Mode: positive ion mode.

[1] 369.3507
95.085 6 C7H11+
97.101 2 C7H13+
109.101 7 C8H13+
111.117 2 C8H15+
121.101 3 C9H13+
123.117 4 C9H15+
133.101 2 C10H13+
135.116 12 C10H15+
147.116 15 C11H15+
149.132 6 C11H17+
161.132 15 C12H17+
163.148 3 C12H19+
175.148 7 C13H19+
189.163 5 C14H21+
201.163 3 C15H21+
203.179 4 C15H23+
215.179 6 C16H23+
217.194 2 C16H25+
219.210 3 C16H27+
229.194 3 C17H25+
233.226 4 C17H29+
243.210 6 C18H27+
247.241 3 C18H31+
257.226 5 C19H29+
259.241 6 C19H31+
273.257 4 C20H33+ (C7H12 lost)
287.272 5 C21H35+ (C6H10 lost)
369.351 100 C27H45+ precursor
ID: Composition C27H45+; not identified further. Likely class: Steroids and steroid derivatives. Retention 4381 s.

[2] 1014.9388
95.085 26 C7H11+
97.101 22 C7H13+
107.085 5 C8H11+
109.101 22 C8H13+
111.116 11 C8H15+
121.101 14 C9H13+
123.116 11 C9H15+
135.116 18 C10H15+
137.132 5 C10H17+
149.132 8 C11H17+
151.147 3
163.148 5 C12H19+
247.241 3
265.252 9 C18H33O+
275.273 5 C20H35+
293.283 16 C20H37O+
303.304 5 C22H39+
321.314 19 C22H41O+
367.319 4 C23H43O3+
603.531 16 C39H71O4+
631.560 5 C41H75O4+
659.595 90 C43H79O4+
687.626 100 C45H83O4+
715.656 53 C47H87O4+
ID: triacylglycerol; TG 62:3; C65H120O6; [M+NH4]+. Sum composition; the individual chains are not resolved. Retention 4403 s.

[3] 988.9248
95.085 36 C7H11+
97.101 22 C7H13+
109.101 28 C8H13+
111.117 14 C8H15+
121.101 14 C9H13+
123.116 18 C9H15+
125.132 5 C9H17+
135.116 13 C10H15+
137.132 9 C10H17+
149.132 8 C11H17+
151.148 5 C11H19+
165.163 5 C12H21+
239.236 12 C16H31O+
247.241 5 C18H31+
265.252 17 C18H33O+
303.304 5 C22H39+
321.314 16 C22H41O+
349.345 6 C24H45O+
377.377 13 C26H49O+
577.517 59 C37H69O4+
603.532 22 C39H71O4+
605.548 28 C39H73O4+
633.579 100 C41H77O4+
661.610 24 C43H81O4+
687.626 31 C45H83O4+
689.642 97 C45H85O4+
715.657 91 C47H87O4+
717.672 7 C47H89O4+
ID: [M+NH4]+ of TG 60:2, C63H118O6 (rule-based lipid annotation). Only the total of carbons and double bonds is known. Retention 4404 s.

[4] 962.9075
93.070 9 C7H9+
95.085 100 C7H11+
97.101 46 C7H13+
107.085 9 C8H11+
109.101 69 C8H13+
111.117 26 C8H15+
121.101 21 C9H13+
123.116 42 C9H15+
125.132 6 C9H17+
135.116 23 C10H15+
137.132 18 C10H17+
149.132 11 C11H17+
151.148 8 C11H19+
165.163 6 C12H21+
221.225 5 C16H29+
239.236 16 C16H31O+
247.241 7 C18H31+
265.252 12 C18H33O+
313.273 6 C19H37O3+
549.486 7 C35H65O4+
551.501 13 C35H67O4+
577.516 33 C37H69O4+
579.531 10 C37H71O4+
592.672 7 C41H86N+
605.549 5 C39H73O4+
661.609 13 C43H81O4+
663.626 31 C43H83O4+
689.642 44 C45H85O4+
ID: [M+NH4]+ of TG 58:1, C61H116O6 (rule-based lipid annotation). Retention 4408 s.

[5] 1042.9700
93.070 19 C7H9+
95.085 100 C7H11+
97.101 66 C7H13+
101.875 4
107.085 22 C8H11+
109.101 53 C8H13+
111.116 29 C8H15+
121.101 48 C9H13+
123.116 33 C9H15+
125.133 5 C9H17+
135.116 43 C10H15+
137.132 13 C10H17+
149.132 23 C11H17+
163.146 7
177.161 5
184.072 6
275.274 6 C20H35+
293.282 19 C20H37O+
303.305 11 C22H39+
321.313 25 C22H41O+
367.318 8 C23H43O3+
395.350 17 C25H47O3+
617.296 4
687.627 74 C45H83O4+
715.656 48 C47H87O4+
805.030 5
858.542 4
1024.188 5
ID: Ion formula probably C67H128NO6+. Retention 4435 s.

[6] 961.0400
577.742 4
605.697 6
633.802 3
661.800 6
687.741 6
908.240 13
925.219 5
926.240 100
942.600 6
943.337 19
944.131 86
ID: No annotation. Retention 4441 s.

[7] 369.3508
95.086 6 C7H11+
97.101 2 C7H13+
109.101 7 C8H13+
111.117 2 C8H15+
121.101 3 C9H13+
123.117 4 C9H15+
133.101 3 C10H13+
135.117 11 C10H15+
147.117 14 C11H15+
149.132 6 C11H17+
161.132 15 C12H17+
163.148 3 C12H19+
175.148 7 C13H19+
189.163 5 C14H21+
201.163 3 C15H21+
203.179 5 C15H23+
215.179 5 C16H23+
217.195 2 C16H25+
219.210 3 C16H27+
229.194 3 C17H25+
233.226 4 C17H29+
243.210 6 C18H27+
247.241 3 C18H31+
257.226 5 C19H29+
259.241 6 C19H31+
273.257 4 C20H33+ (C7H12 lost)
287.273 4 C21H35+ (C6H10 lost)
369.351 100 C27H45+ precursor
ID: Composition C27H45+; not identified further. Retention 4443 s.

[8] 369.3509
95.085 9 C7H11+
97.101 4 C7H13+
107.085 3 C8H11+
109.101 11 C8H13+
121.101 5 C9H13+
123.117 6 C9H15+
133.101 4 C10H13+
135.116 16 C10H15+
147.116 20 C11H15+
149.132 10 C11H17+
161.132 20 C12H17+
163.148 5 C12H19+
175.148 9 C13H19+
189.163 6 C14H21+
201.163 4 C15H21+
203.179 6 C15H23+
215.179 8 C16H23+
217.194 3 C16H25+
219.210 4 C16H27+
229.194 4 C17H25+
233.226 5 C17H29+
243.210 8 C18H27+
247.241 3 C18H31+
257.226 7 C19H29+
259.241 9 C19H31+
273.257 5 C20H33+ (C7H12 lost)
287.272 6 C21H35+ (C6H10 lost)
369.351 100 C27H45+ precursor
ID: Composition C27H45+; not identified further. Likely class: Steroids and steroid derivatives. Retention 4505 s.

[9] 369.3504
95.085 5 C7H11+
97.101 2 C7H13+
109.101 7 C8H13+
111.117 2 C8H15+
121.101 3 C9H13+
123.117 4 C9H15+
133.101 3 C10H13+
135.116 10 C10H15+
147.116 12 C11H15+
149.132 6 C11H17+
161.132 13 C12H17+
163.148 4 C12H19+
175.147 7 C13H19+
189.163 5 C14H21+
201.163 2 C15H21+
203.179 4 C15H23+
205.194 2 C15H25+
215.179 5 C16H23+
219.210 3 C16H27+
229.194 3 C17H25+
233.226 4 C17H29+
243.210 6 C18H27+
247.241 3 C18H31+
257.226 4 C19H29+
259.241 6 C19H31+
273.257 4 C20H33+ (C7H12 lost)
287.272 4 C21H35+ (C6H10 lost)
369.351 100 C27H45+ precursor
ID: Composition C27H45+; not identified further. Likely class: Steroids and steroid derivatives. Retention 4571 s.

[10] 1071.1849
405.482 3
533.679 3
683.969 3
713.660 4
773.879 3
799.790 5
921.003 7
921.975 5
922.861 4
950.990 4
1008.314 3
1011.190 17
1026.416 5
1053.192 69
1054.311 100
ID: Not annotated. Retention 4674 s.

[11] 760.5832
184.029 100
184.840 4
281.108 9
282.065 5
283.108 8 C14H20O4P+
429.088 3
431.115 4
503.231 5
504.307 5 C25H47NO7P+
505.238 14
700.717 4
742.772 12
743.633 7
ID: Composition C42H83NO8P+; not identified further. Likely class: Glycerophospholipids. Retention 4698 s.

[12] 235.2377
118.122 100 C6H16NO+
179.106 7
ID: Composition C12H31N2O2+; not identified further. Retention 4949 s.

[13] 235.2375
118.122 100 C6H16NO+
179.106 7
ID: Composition C12H31N2O2+; not identified further. Retention 5015 s.

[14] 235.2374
118.122 100 C6H16NO+
179.106 6
ID: Composition C12H31N2O2+; not identified further. Retention 5080 s.

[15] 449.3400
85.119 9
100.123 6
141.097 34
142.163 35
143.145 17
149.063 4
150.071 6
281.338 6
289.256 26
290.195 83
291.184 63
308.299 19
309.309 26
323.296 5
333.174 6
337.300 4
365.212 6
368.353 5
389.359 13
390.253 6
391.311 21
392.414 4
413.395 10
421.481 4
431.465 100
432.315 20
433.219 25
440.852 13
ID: Unknown. Retention 5088 s.

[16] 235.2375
118.122 100 C6H16NO+
179.106 7
ID: Composition C12H31N2O2+; not identified further. Retention 5146 s.

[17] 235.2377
118.122 100 C6H16NO+
179.106 6
ID: Composition C12H31N2O2+; not identified further. Retention 5215 s.

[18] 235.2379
118.122 100 C6H16NO+
179.106 6
ID: Composition C12H31N2O2+; not identified further. Retention 5279 s.

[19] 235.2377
118.122 100 C6H16NO+
179.106 7
ID: Composition C12H31N2O2+; not identified further. Retention 5346 s.

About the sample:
Organism or sample type: Homo sapiens
MS platform: LTQ Orbitrap Velos
Preparation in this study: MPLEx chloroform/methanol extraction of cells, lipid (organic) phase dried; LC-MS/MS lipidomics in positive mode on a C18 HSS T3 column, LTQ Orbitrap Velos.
Time: 48 h
Treatment: mock infection (control)
Method: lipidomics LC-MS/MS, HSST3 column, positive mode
Material: primary lung fibroblasts
Project: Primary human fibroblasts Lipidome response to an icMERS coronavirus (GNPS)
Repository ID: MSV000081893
